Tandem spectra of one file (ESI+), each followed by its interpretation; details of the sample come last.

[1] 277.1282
(105.0183 | 74) (C3H5O4+)
(129.0183 | 111) (C5H5O4+)
(133.0496 | 158) (C5H9O4+)
(157.0496 | 999) (C7H9O4+)
-> Triethyl citrate, C12H20O7, [M+H]+, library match (level 2). SMILES CCOC(=O)CC(O)(CC(=O)OCC)C(=O)OCC. RT = 6.8 min

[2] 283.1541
(107.0856 | 469) (C8H11+)
(111.0803 | 212) (C7H11O+)
(113.0598 | 224) (C6H9O2+)
(125.0962 | 999) (C8H13O+)
(181.0861 | 421) (C10H13O3+)
(181.1222 | 320) (C11H17O2+)
(205.1224 | 289) (C13H17O2+ loss of C2H6O3)
(223.1329 | 734) (C13H19O3+ loss of C2H4O2)
(265.1437 | 391) (C15H21O4+ loss of H2O)
(283.1527 | 255) (precursor)
-> Composition C15H23O5+; not identified further. RT = 6.5 min

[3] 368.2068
(269.1536 | 273) (C18H21O2+ loss of CH9NO4)
(287.1641 | 446) (C18H23O3+ loss of CH7NO3)
(305.1383 | 395) (C17H21O5+ loss of C2H9NO)
(305.1747 | 471) (C18H25O4+ loss of CH5NO2)
(315.1590 | 557) (C19H23O4+ loss of 2 H2O + NH3)
(333.1329 | 474)
(333.1699 | 999) (C19H25O5+ loss of H2O + NH3)
(333.2074 | 255)
(351.1432 | 539)
(351.1805 | 818) (C19H27O6+ loss of NH3)
-> C19H30NO6+; most likely C19H26O6 as [M+NH4]+. No structure assigned. RT = 6.5 min

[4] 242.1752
(81.0701 | 306) (C6H9+)
(95.0856 | 536) (C7H11+)
(119.0856 | 240) (C9H11+)
(133.1012 | 192) (C10H13+)
(135.1169 | 139) (C10H15+)
(137.1326 | 198) (C10H17+)
(161.1326 | 999) (C12H17+ loss of CH7NO3)
(179.1431 | 593) (C12H19O+ loss of CH5NO2)
(196.1697 | 922) (C12H22NO+ loss of CH2O2)
(224.1646 | 657) (C13H22NO2+ loss of H2O)
-> C13H24NO3+; most likely C13H23NO3 as [M+H]+. No structure assigned. RT = 7.0 min

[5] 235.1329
(107.0856 | 117) (C8H11+)
(119.0856 | 142) (C9H11+)
(123.0441 | 999) (C7H7O2+)
(147.0805 | 156) (C10H11O+ loss of C4H8O2)
(161.1326 | 203) (C12H17+ loss of C2H2O3)
(171.1169 | 115) (C13H15+ loss of CH2O2 + H2O)
(175.0755 | 121) (C11H11O2+ loss of C3H8O)
(189.1275 | 186) (C13H17O+ loss of CH2O2)
(203.1067 | 118) (C13H15O2+ loss of CH4O)
(235.1320 | 303) (precursor)
-> Composition C14H19O3+; not identified further. RT = 6.7 min

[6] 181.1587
(81.0701 | 409) (C6H9+)
(83.0857 | 396) (C6H11+ loss of C6H10O)
(93.0700 | 232) (C7H9+ loss of C5H12O)
(95.0856 | 327) (C7H11+ loss of C5H10O)
(97.0649 | 165) (C6H9O+ loss of C6H12)
(97.1013 | 319) (C7H13+ loss of C5H8O)
(107.0856 | 407) (C8H11+ loss of C4H10O)
(121.1012 | 400) (C9H13+ loss of C3H8O)
(163.1482 | 999) (C12H19+ loss of H2O)
(181.1587 | 805) (precursor)
-> Composition C12H21O+; not identified further. RT = 6.6 min

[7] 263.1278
(109.0285 | 999) (C6H5O2+)
(157.1014 | 48) (C12H13+)
(175.1120 | 52) (C12H15O+ loss of C3H4O3)
(189.0908 | 45) (C12H13O2+ loss of C3H6O2)
(203.1066 | 125) (C13H15O2+ loss of C2H4O2)
(217.1227 | 116) (C14H17O2+ loss of CH2O2)
(218.2018 | 54)
(245.1168 | 113) (C15H17O3+ loss of H2O)
(245.1541 | 45)
(263.1275 | 714) (precursor)
-> Composition C15H19O4+; not identified further. RT = 6.6 min

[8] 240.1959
(81.0701 | 156) (C6H9+)
(95.0856 | 358) (C7H11+)
(121.1012 | 195) (C9H13+)
(138.1278 | 127) (C9H16N+)
(177.1640 | 185) (C13H21+ loss of CH5NO2)
(194.1904 | 615) (C13H24N+ loss of CH2O2)
(208.1332 | 256)
(222.1853 | 205) (C14H24NO+ loss of H2O)
(223.1337 | 127)
(240.1960 | 999) (precursor)
-> Composition C14H26NO2+; not identified further. RT = 6.7 min.
Candidates, with the chance of each: 14-amino-14-oxotetradecanoic acid, NC(=O)CCCCCCCCCCCCC(=O)O as [M+H-H2O]+ (in silico): 12% | azacyclopentadecane-2,15-dione, O=C1CCCCCCCCCCCCC(=O)N1 as [M+H]+: 6% | 13-cyanotridecanoic acid, N#CCCCCCCCCCCCCC(=O)O as [M+H]+: 4% | none of these: 78%

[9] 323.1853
(151.0754 | 181) (C9H11O2+)
(175.1120 | 81) (C12H15O+)
(189.1273 | 88) (C13H17O+)
(207.1380 | 80) (C13H19O2+)
(217.1226 | 82) (C14H17O2+)
(235.1330 | 999) (C14H19O3+ loss of C4H8O2)
(287.1639 | 85) (C18H23O3+ loss of 2 H2O)
(305.1342 | 106)
(305.1744 | 160) (C18H25O4+ loss of H2O)
(323.1848 | 719) (precursor)
-> Composition C18H27O5+; not identified further. RT = 6.6 min

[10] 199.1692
(81.0701 | 668) (C6H9+)
(83.0857 | 864) (C6H11+)
(93.0699 | 539) (C7H9+)
(95.0856 | 541) (C7H11+)
(97.1012 | 568) (C7H13+)
(107.0855 | 859) (C8H11+ loss of C4H12O2)
(121.1013 | 617) (C9H13+ loss of C3H10O2)
(141.1385 | 579)
(163.1482 | 999) (C12H19+ loss of 2 H2O)
(170.1780 | 755)
-> Composition C12H23O2+; not identified further. Class: Lactones. RT = 6.6 min

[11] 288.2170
(189.1636 | 579) (C14H21+ loss of CH9NO4)
(193.1220 | 585) (C12H17O2+ loss of C3H13NO2)
(221.1176 | 880)
(226.2166 | 999) (C14H28NO+ loss of CH2O3)
(228.1960 | 598) (C13H26NO2+ loss of C2H4O2)
(235.1694 | 812) (C15H23O2+ loss of 2 H2O + NH3)
(239.1284 | 599)
(252.1962 | 604) (C15H26NO2+ loss of 2 H2O)
(253.1435 | 990)
(271.1538 | 587)
-> Composition C15H30NO4+; not identified further. RT = 6.8 min

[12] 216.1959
(81.0700 | 344) (C6H9+)
(83.0856 | 441) (C6H11+)
(95.0855 | 240) (C7H11+)
(97.0647 | 188) (C6H9O+)
(97.1011 | 401) (C7H13+)
(107.0854 | 368) (C8H11+)
(121.1011 | 294) (C9H13+ loss of C3H13NO2)
(163.1480 | 999) (C12H19+ loss of 2 H2O + NH3)
(181.1585 | 471) (C12H21O+ loss of H2O + NH3)
(198.1850 | 225) (C12H24NO+ loss of H2O)
-> Composition C12H26NO2+; not identified further. RT = 6.6 min

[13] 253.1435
(107.0856 | 153) (C8H11+)
(123.0441 | 999) (C7H7O2+)
(147.0806 | 177) (C10H11O+)
(161.1326 | 364) (C12H17+ loss of C2H4O4)
(171.1168 | 142) (C13H15+ loss of CH6O4)
(189.1275 | 335) (C13H17O+ loss of CH2O2 + H2O)
(207.1381 | 163) (C13H19O2+ loss of CH2O2)
(217.1224 | 130) (C14H17O2+ loss of 2 H2O)
(235.1325 | 425) (C14H19O3+ loss of H2O)
(253.1436 | 722) (precursor)
-> Composition C14H21O4+; not identified further. RT = 6.7 min

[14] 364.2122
(283.1335 | 331) (C18H19O3+ loss of C2H11NO2)
(283.1694 | 363) (C19H23O2+ loss of CH7NO3)
(301.1436 | 676) (C18H21O4+ loss of C2H9NO)
(301.1801 | 365) (C19H25O3+ loss of CH5NO2)
(311.1646 | 270) (C20H23O3+ loss of 2 H2O + NH3)
(329.1383 | 762)
(329.1754 | 860) (C20H25O4+ loss of H2O + NH3)
(347.1486 | 994)
(347.1865 | 999) (C20H27O5+ loss of NH3)
(364.2141 | 465) (precursor)
-> C20H30NO5+; most likely C20H26O5 as [M+NH4]+. No structure assigned. RT = 6.9 min

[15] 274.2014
(81.0701 | 344) (C6H9+)
(95.0856 | 714) (C7H11+)
(133.1012 | 193) (C10H13+)
(161.1326 | 999) (C12H17+)
(179.1431 | 760) (C12H19O+ loss of C2H9NO3)
(197.1537 | 737) (C12H21O2+ loss of C2H7NO2)
(214.1803 | 802) (C12H24NO2+ loss of C2H4O2)
(215.1644 | 597) (C12H23O3+ loss of C2H5NO)
(225.1487 | 278) (C13H21O3+ loss of CH7NO)
(274.2018 | 199) (precursor)
-> Composition C14H28NO4+; not identified further. RT = 6.9 min

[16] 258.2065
(81.0701 | 444) (C6H9+)
(95.0856 | 584) (C7H11+)
(107.0855 | 187) (C8H11+)
(121.1012 | 337) (C9H13+)
(135.1169 | 226) (C10H15+)
(145.1013 | 185) (C11H13+)
(147.1169 | 641) (C11H15+)
(187.1482 | 517) (C14H19+ loss of H9NO3)
(205.1588 | 199) (C14H21O+ loss of 2 H2O + NH3)
(223.1694 | 999) (C14H23O2+ loss of H2O + NH3)
-> C14H28NO3+; most likely C14H24O3 as [M+NH4]+. No structure assigned. RT = 6.9 min

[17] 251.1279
(107.0856 | 113) (C8H11+)
(125.0234 | 314) (C6H5O3+)
(167.0703 | 117) (C9H11O3+ loss of C5H8O)
(191.1064 | 171) (C12H15O2+ loss of C2H4O2)
(193.0861 | 406) (C11H13O3+ loss of C3H6O)
(205.1225 | 114) (C13H17O2+ loss of CH2O2)
(209.1173 | 534) (C12H17O3+ loss of C2H2O)
(233.1175 | 160) (C14H17O3+ loss of H2O)
(233.1534 | 259)
(251.1274 | 999) (precursor)
-> Composition C14H19O4+; not identified further. RT = 6.9 min

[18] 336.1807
(113.0598 | 108) (C6H9O2+)
(213.1276 | 127) (C15H17O+)
(241.1225 | 283) (C16H17O2+ loss of C2H9NO3)
(255.1382 | 413) (C17H19O2+ loss of CH7NO3)
(259.0967 | 106) (C15H15O4+ loss of C3H11NO)
(259.1329 | 177) (C16H19O3+ loss of C2H7NO2)
(273.1486 | 112) (C17H21O3+ loss of CH5NO2)
(283.1333 | 162) (C18H19O3+ loss of 2 H2O + NH3)
(301.1436 | 999) (C18H21O4+ loss of H2O + NH3)
(319.1543 | 930) (C18H23O5+ loss of NH3)
-> C18H26NO5+; most likely C18H22O5 as [M+NH4]+. No structure assigned. RT = 6.8 min

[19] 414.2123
(273.1485 | 262) (C17H21O3+)
(301.1435 | 342) (C18H21O4+)
(315.1588 | 336) (C19H23O4+ loss of CH9NO4)
(319.1548 | 448) (C18H23O5+ loss of C2H9NO3)
(333.1700 | 480) (C19H25O5+ loss of CH7NO3)
(351.1805 | 405) (C19H27O6+ loss of CH5NO2)
(361.1643 | 504) (C20H25O6+ loss of 2 H2O + NH3)
(365.1596 | 385) (C19H25O7+ loss of CH7NO)
(379.1752 | 999) (C20H27O7+ loss of H2O + NH3)
(397.1895 | 386)
-> C20H32NO8+; most likely C20H28O8 as [M+NH4]+. No structure assigned. RT = 7.0 min

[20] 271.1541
(107.0856 | 135) (C8H11+)
(119.0856 | 119) (C9H11+)
(123.0441 | 744) (C7H7O2+)
(147.0805 | 126) (C10H11O+)
(161.1326 | 329) (C12H17+)
(171.1167 | 142) (C13H15+)
(189.1274 | 276) (C13H17O+ loss of CH6O4)
(207.1379 | 136) (C13H19O2+ loss of CH2O2 + H2O)
(235.1328 | 441) (C14H19O3+ loss of 2 H2O)
(253.1435 | 999) (C14H21O4+ loss of H2O)
-> Composition C14H23O5+; not identified further. RT = 6.7 min

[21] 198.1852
(81.0701 | 344) (C6H9+)
(83.0857 | 738) (C6H11+)
(95.0856 | 242) (C7H11+)
(97.1012 | 538) (C7H13+)
(100.0757 | 240) (C5H10NO+ loss of C7H14)
(107.0856 | 366) (C8H11+ loss of C4H13NO)
(121.1012 | 265) (C9H13+ loss of C3H11NO)
(163.1482 | 999) (C12H19+ loss of H2O + NH3)
(181.1588 | 519) (C12H21O+ loss of NH3)
(198.1853 | 758) (precursor)
-> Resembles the [M+H-H2O]+ spectrum of 3-hydroxylauric acid (CCCCCCCCCC(O)CC(=O)O, m/z 199.1693); the precursor differs by +HN -O. That gives C12H24NO+. Probably O replaced by NH (such as acid to amide); the site is not known. RT = 6.9 min

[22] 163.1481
(79.0545 | 154) (C6H7+ loss of C6H12)
(81.0701 | 260) (C6H9+ loss of C6H10)
(83.0857 | 64) (C6H11+ loss of C6H8)
(91.0543 | 37) (C7H7+ loss of C5H12)
(93.0699 | 336) (C7H9+ loss of C5H10)
(95.0856 | 255) (C7H11+ loss of C5H8)
(107.0856 | 614) (C8H11+ loss of C4H8)
(121.1012 | 438) (C9H13+ loss of C3H6)
(135.1168 | 139) (C10H15+ loss of C2H4)
(163.1482 | 999) (precursor)
-> Composition C12H19+; not identified further. May be an in-source fragment. RT = 6.6 min

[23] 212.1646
(81.0701 | 796) (C6H9+)
(93.0700 | 769) (C7H9+)
(95.0856 | 286) (C7H11+)
(107.0856 | 300) (C8H11+)
(117.0699 | 248) (C9H9+ loss of C3H13NO2)
(133.1013 | 294) (C10H13+ loss of C2H9NO2)
(135.1169 | 521) (C10H15+ loss of C2H7NO2)
(149.1326 | 951) (C11H17+ loss of CH5NO2)
(159.1170 | 999) (C12H15+ loss of 2 H2O + NH3)
(177.1275 | 488) (C12H17O+ loss of H2O + NH3)
-> Composition C12H22NO2+; not identified further. RT = 6.7 min

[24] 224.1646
(81.0701 | 473) (C6H9+)
(95.0856 | 851) (C7H11+)
(105.0700 | 183) (C8H9+)
(119.0856 | 359) (C9H11+)
(133.1013 | 224) (C10H13+ loss of C3H9NO2)
(137.1326 | 227) (C10H17+ loss of C3H5NO2)
(161.1326 | 999) (C12H17+ loss of CH5NO2)
(179.1432 | 418) (C12H19O+ loss of CH3NO)
(196.1697 | 341) (C12H22NO+ loss of CO)
(224.1648 | 290) (precursor)
-> Composition C13H22NO2+; not identified further. RT = 7.0 min

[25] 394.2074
(111.0442 | 490) (C6H7O2+)
(115.0755 | 198) (C6H11O2+)
(129.0547 | 129) (C6H9O3+)
(143.0704 | 355) (C7H11O3+)
(155.0704 | 518) (C8H11O3+)
(161.0810 | 264) (C7H13O4+)
(173.0811 | 771) (C8H13O4+)
(187.0966 | 999) (C9H15O4+)
(217.1073 | 580) (C10H17O5+)
(249.1334 | 265) (C11H21O6+)
-> C17H32NO9+; most likely C17H28O9 as [M+NH4]+. No structure assigned. RT = 6.8 min.
Candidates for C17H28O9 [M+NH4]+, with the chance of each: COC(=O)CCCCC(=O)OCCOCCOC(=O)CCCCC(=O)O (in silico): 14% | none of these: 86%

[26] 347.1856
(173.1325 | 373) (C13H17+)
(201.1275 | 702) (C14H17O+)
(229.1225 | 462) (C15H17O2+)
(241.1592 | 354) (C17H21O+)
(269.1538 | 510) (C18H21O2+ loss of C2H6O3)
(283.1693 | 541) (C19H23O2+ loss of CH2O2 + H2O)
(287.1643 | 380) (C18H23O3+ loss of C2H4O2)
(311.1643 | 405) (C20H23O3+ loss of 2 H2O)
(329.1754 | 720) (C20H25O4+ loss of H2O)
(347.1855 | 999) (precursor)
-> Composition C20H27O5+; not identified further. RT = 6.6 min

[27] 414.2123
(89.0598 | 776) (C4H9O2+)
(133.0860 | 472) (C6H13O3+)
(315.1590 | 332) (C19H23O4+ loss of CH9NO4)
(319.1540 | 358) (C18H23O5+ loss of C2H9NO3)
(333.1698 | 534) (C19H25O5+ loss of CH7NO3)
(351.1803 | 315) (C19H27O6+ loss of CH5NO2)
(361.1643 | 601) (C20H25O6+ loss of 2 H2O + NH3)
(365.1597 | 340) (C19H25O7+ loss of CH7NO)
(379.1752 | 999) (C20H27O7+ loss of H2O + NH3)
(397.1891 | 351)
-> C20H32NO8+; most likely C20H28O8 as [M+NH4]+. No structure assigned. RT = 6.5 min

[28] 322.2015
(121.0649 | 142) (C8H9O+)
(124.0758 | 80) (C7H10NO+)
(138.0914 | 38) (C8H12NO+)
(220.1333 | 47) (C13H18NO2+)
(286.1800 | 40) (C18H24NO2+ loss of 2 H2O)
(287.1641 | 41) (C18H23O3+ loss of H2O + NH3)
(304.1908 | 246) (C18H26NO3+ loss of H2O)
(305.1382 | 36)
(305.1747 | 42) (C18H25O4+ loss of NH3)
(322.2016 | 999) (precursor)
-> Composition C18H28NO4+; not identified further. RT = 6.9 min

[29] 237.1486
(109.0648 | 39) (C7H9O+)
(121.0648 | 51) (C8H9O+)
(135.0805 | 46) (C9H11O+)
(137.0598 | 49) (C8H9O2+)
(159.1169 | 246) (C12H15+ loss of C2H6O3)
(163.0754 | 80) (C10H11O2+ loss of C4H10O)
(177.1275 | 73) (C12H17O+ loss of C2H4O2)
(181.0859 | 124) (C10H13O3+ loss of C4H8)
(219.1380 | 93) (C14H19O2+ loss of H2O)
(237.1486 | 999) (precursor)
-> C14H21O3+; most likely C14H20O3 as [M+H]+. No structure assigned. RT = 6.5 min

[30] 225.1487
(107.0856 | 105) (C8H11+)
(109.1013 | 999) (C8H13+)
(121.1012 | 148) (C9H13+)
(147.1169 | 182) (C11H15+ loss of C2H6O3)
(149.0962 | 238) (C10H13O+ loss of C3H8O2)
(165.0911 | 188) (C10H13O2+ loss of C3H8O)
(165.1275 | 104) (C11H17O+ loss of C2H4O2)
(189.1275 | 132) (C13H17O+ loss of 2 H2O)
(207.1381 | 180) (C13H19O2+ loss of H2O)
(225.1489 | 293) (precursor)
-> C13H21O3+; most likely C13H20O3 as [M+H]+. No structure assigned. RT = 7.0 min

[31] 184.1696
(83.0857 | 586) (C6H11+)
(93.0700 | 236) (C7H9+ loss of C4H13NO)
(97.0649 | 236) (C6H9O+ loss of C5H13N)
(100.0757 | 240) (C5H10NO+ loss of C6H12)
(107.0856 | 276) (C8H11+ loss of C3H11NO)
(111.0805 | 231) (C7H11O+ loss of C4H11N)
(114.0915 | 234) (C6H12NO+ loss of C5H10)
(149.1326 | 999) (C11H17+ loss of H2O + NH3)
(167.1431 | 679) (C11H19O+ loss of NH3)
(184.1695 | 942) (precursor)
-> Composition C11H22NO+; not identified further. RT = 6.5 min.
Candidates for C11H23NO2 [M+H-H2O]+, with the chance of each: 3-hydroxyundecanamide, CCCCCCCCC(O)CC(N)=O: 5% | none of these: 95%

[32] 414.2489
(83.0493 | 358) (C5H7O+)
(95.0492 | 344) (C6H7O+)
(95.0856 | 307) (C7H11+)
(109.0649 | 283) (C7H9O+)
(125.0598 | 437) (C7H9O2+)
(143.0704 | 439) (C7H11O3+)
(165.0912 | 678) (C10H13O2+)
(183.1018 | 999) (C10H15O3+)
(201.1121 | 339) (C10H17O4+)
(214.1440 | 313) (C11H20NO3+)
-> C21H36NO7+; most likely C21H35NO7 as [M+H]+. No structure assigned. RT = 6.8 min

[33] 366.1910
(243.1381 | 261) (C16H19O2+)
(257.1537 | 498) (C17H21O2+)
(285.1487 | 461) (C18H21O3+ loss of CH7NO3)
(303.1591 | 892) (C18H23O4+ loss of CH5NO2)
(313.1435 | 239) (C19H21O4+ loss of 2 H2O + NH3)
(331.1541 | 803) (C19H23O5+ loss of H2O + NH3)
(331.1909 | 283)
(349.1648 | 999) (C19H25O6+ loss of NH3)
(349.2019 | 173)
(366.1914 | 311) (precursor)
-> C19H28NO6+; most likely C19H24O6 as [M+NH4]+. No structure assigned. RT = 6.8 min

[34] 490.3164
(81.0701 | 33) (C6H9+)
(93.0699 | 67) (C7H9+)
(109.0651 | 42) (C7H9O+)
(110.0965 | 806) (C7H12N+)
(416.3171 | 78) (C26H42NO3+ loss of C2H2O3)
(472.3060 | 344) (C28H42NO5+ loss of H2O)
(490.3168 | 999) (precursor)
-> Composition C28H44NO6+; not identified further. RT = 6.6 min

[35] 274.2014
(81.0701 | 230) (C6H9+)
(83.0857 | 227) (C6H11+)
(95.0856 | 603) (C7H11+)
(97.1013 | 233) (C7H13+)
(109.1013 | 445) (C8H13+)
(175.1482 | 999) (C13H19+ loss of CH9NO4)
(193.1588 | 755) (C13H21O+ loss of CH7NO3)
(211.1694 | 628) (C13H23O2+ loss of CH5NO2)
(228.1960 | 591) (C13H26NO2+ loss of CH2O2)
(229.1800 | 323) (C13H25O3+ loss of CH3NO)
-> Composition C14H28NO4+; not identified further. RT = 6.5 min

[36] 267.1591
(99.0442 | 999) (C5H7O2+)
(151.0755 | 572) (C9H11O2+)
(161.0961 | 51) (C11H13O+)
(189.1275 | 171) (C13H17O+ loss of C2H6O3)
(193.0861 | 360) (C11H13O3+ loss of C4H10O)
(211.0966 | 180) (C11H15O4+ loss of C4H8)
(221.1172 | 82) (C13H17O3+ loss of C2H6O)
(231.1382 | 60) (C15H19O2+ loss of 2 H2O)
(249.1488 | 302) (C15H21O3+ loss of H2O)
(267.1592 | 457) (precursor)
-> Composition C15H23O4+; not identified further. RT = 6.8 min

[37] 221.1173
(83.0493 | 122) (C5H7O+)
(85.0285 | 367) (C4H5O2+)
(133.1012 | 52) (C10H13+ loss of C3H4O3)
(137.0962 | 242) (C9H13O+ loss of C4H4O2)
(161.0962 | 999) (C11H13O+ loss of C2H4O2)
(163.0755 | 143) (C10H11O2+ loss of C3H6O)
(165.0547 | 569) (C9H9O3+ loss of C4H8)
(189.0545 | 74)
(203.1066 | 488) (C13H15O2+ loss of H2O)
(221.1173 | 240) (precursor)
-> Composition C13H17O3+; not identified further. RT = 6.5 min

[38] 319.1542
(161.1326 | 421) (C12H17+)
(197.1535 | 587)
(214.1803 | 845)
(215.1637 | 423)
(241.1222 | 480) (C16H17O2+ loss of C2H6O3)
(255.1382 | 473) (C17H19O2+ loss of CH2O2 + H2O)
(259.1331 | 489) (C16H19O3+ loss of C2H4O2)
(274.2015 | 854)
(301.1436 | 999) (C18H21O4+ loss of H2O)
(319.1541 | 975) (precursor)
-> Composition C18H23O5+; not identified further. May be an in-source fragment. RT = 6.9 min

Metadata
Source given for the study: Ocean Environmental Samples
MS platform: Q Exactive
Method: Q Exactive LC-MS
Dataset: 220420 PlumesBlooms EnvMetabOrbi
Keywords: Ocean
Repository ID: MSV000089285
